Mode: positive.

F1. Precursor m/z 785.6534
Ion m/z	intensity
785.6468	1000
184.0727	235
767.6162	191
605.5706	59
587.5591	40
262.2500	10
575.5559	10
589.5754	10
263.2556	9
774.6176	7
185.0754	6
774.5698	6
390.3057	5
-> Assigned ions: 605.5706 C35H78N2O3P+, 575.5559 C42H71+, 184.0727 C5H15NO4P+. Level 3: SM 40:2;O2 | C45H89N2O6P | [M+H]+. Elutes at 7.0 min.

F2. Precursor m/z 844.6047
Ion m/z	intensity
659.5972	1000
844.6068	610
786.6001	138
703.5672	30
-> Fragment formulas: 786.6001 C44H85NO8P+, 659.5972 C43H79O4+. phosphatidylserine; PS 40:2; C46H86NO10P; [M+H]+. Only the total of carbons and double bonds is known. Elutes at 7.1 min.

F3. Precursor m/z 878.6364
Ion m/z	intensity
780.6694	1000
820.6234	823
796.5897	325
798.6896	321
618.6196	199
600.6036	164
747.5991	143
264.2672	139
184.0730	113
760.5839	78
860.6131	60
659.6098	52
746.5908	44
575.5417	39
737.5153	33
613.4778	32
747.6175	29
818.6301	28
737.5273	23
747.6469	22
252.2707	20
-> Peaks explained: 796.5897 C45H82NO10+, 780.6694 C47H90NO7+, 618.6196 C41H80NO2+. C47H92NO11S+; most likely C47H91NO11S as [M+H]+. No structure assigned. Likely class: Sphingolipids. Elutes at 7.1 min.

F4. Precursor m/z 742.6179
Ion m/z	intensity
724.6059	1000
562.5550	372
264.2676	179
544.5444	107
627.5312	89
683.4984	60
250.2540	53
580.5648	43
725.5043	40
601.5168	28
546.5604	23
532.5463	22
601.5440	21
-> Peaks explained: 724.6059 C43H82NO7+, 562.5550 C37H72NO2+. [M+H]+ of HexCer 37:1;O2, C43H83NO8. Elutes at 7.1 min.

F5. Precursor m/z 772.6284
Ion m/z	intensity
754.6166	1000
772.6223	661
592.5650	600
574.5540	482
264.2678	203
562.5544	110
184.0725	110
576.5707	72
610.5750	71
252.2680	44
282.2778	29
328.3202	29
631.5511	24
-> Main product ions: 754.6166 C44H84NO8+, 592.5650 C38H74NO3+, 576.5707 C38H74NO2+, 574.5540 C38H72NO2+, 562.5544 C37H72NO2+, 264.2678 C18H34N+. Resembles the [M+H]+ spectrum of HexCer 35:1;O2 (m/z 714.5878); the precursor differs by +C3H6O. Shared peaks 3, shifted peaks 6. Likely C44H85NO9, observed as [M+H]+. The scaffold is a hypothesis. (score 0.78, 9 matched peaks). Elutes at 7.2 min.

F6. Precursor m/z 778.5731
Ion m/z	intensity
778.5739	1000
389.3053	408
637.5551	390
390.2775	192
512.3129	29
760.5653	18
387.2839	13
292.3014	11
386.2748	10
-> Fragments: 760.5653 C45H79NO6P+, 512.3129 C27H47NO6P+, 389.3053 C25H41O3+. C45H81NO7P+; most likely C45H80NO7P as [M+H]+. No structure assigned. Likely class: Glycerophospholipids. Elutes at 7.2 min.

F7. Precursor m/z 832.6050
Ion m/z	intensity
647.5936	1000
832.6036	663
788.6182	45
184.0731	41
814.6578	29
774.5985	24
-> Assigned ions: 788.6182 C44H87NO8P+, 647.5936 C42H79O4+. PS 39:1, C45H86NO10P, [M+H]+; phosphatidylserine by its class-specific fragments. Elutes at 7.3 min.

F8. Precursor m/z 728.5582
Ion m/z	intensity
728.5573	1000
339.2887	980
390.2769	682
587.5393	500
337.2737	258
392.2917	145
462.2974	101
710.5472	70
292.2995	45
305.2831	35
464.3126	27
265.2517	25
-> Fragments: 710.5472 C41H77NO6P+, 587.5393 C39H71O3+, 462.2974 C23H45NO6P+, 392.2917 C20H43NO4P+, 339.2887 C21H39O3+, 337.2737 C21H37O3+. C41H79NO7P+; most likely C41H78NO7P as [M+H]+. No structure assigned. Likely class: Glycerophospholipids. Elutes at 7.3 min.

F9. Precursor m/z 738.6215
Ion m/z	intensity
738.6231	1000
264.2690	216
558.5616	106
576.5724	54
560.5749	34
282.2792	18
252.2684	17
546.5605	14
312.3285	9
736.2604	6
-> Fragment formulas: 576.5724 C38H74NO2+, 560.5749 C38H74NO+, 558.5616 C38H72NO+, 264.2690 C18H34N+. The ion is C44H84NO7+. Likely class: Sphingolipids. Elutes at 7.3 min.

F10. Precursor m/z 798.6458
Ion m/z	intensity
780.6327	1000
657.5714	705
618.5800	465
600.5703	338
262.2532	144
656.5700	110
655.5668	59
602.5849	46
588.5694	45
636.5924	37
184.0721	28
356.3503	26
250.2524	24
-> Assigned ions: 780.6327 C46H86NO8+, 618.5800 C40H76NO3+, 600.5703 C40H74NO2+. C46H88NO9+; most likely C46H87NO9 as [M+H]+. No structure assigned. Likely class: Sphingolipids. Elutes at 7.4 min.

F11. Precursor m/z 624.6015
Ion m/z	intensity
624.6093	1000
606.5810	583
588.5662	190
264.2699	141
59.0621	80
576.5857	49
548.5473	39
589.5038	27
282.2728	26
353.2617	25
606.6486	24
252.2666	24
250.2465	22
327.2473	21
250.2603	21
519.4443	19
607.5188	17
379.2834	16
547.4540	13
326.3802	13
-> Unknown. Elutes at 7.5 min.

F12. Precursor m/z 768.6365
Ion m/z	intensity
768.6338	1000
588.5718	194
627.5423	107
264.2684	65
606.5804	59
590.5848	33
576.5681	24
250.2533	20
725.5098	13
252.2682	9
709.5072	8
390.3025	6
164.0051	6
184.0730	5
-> Assigned ions: 606.5804 C39H76NO3+, 588.5718 C39H74NO2+, 264.2684 C18H34N+. hexosylceramide; HexCer 39:2;O2; C45H85NO8; [M+H]+. Elutes at 7.5 min.

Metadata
Sample origin: Mus musculus
Material: dorsal root ganglia
Strain: C57BL/6
Treatment: high-fat diet
Time: 24 weeks of age
Data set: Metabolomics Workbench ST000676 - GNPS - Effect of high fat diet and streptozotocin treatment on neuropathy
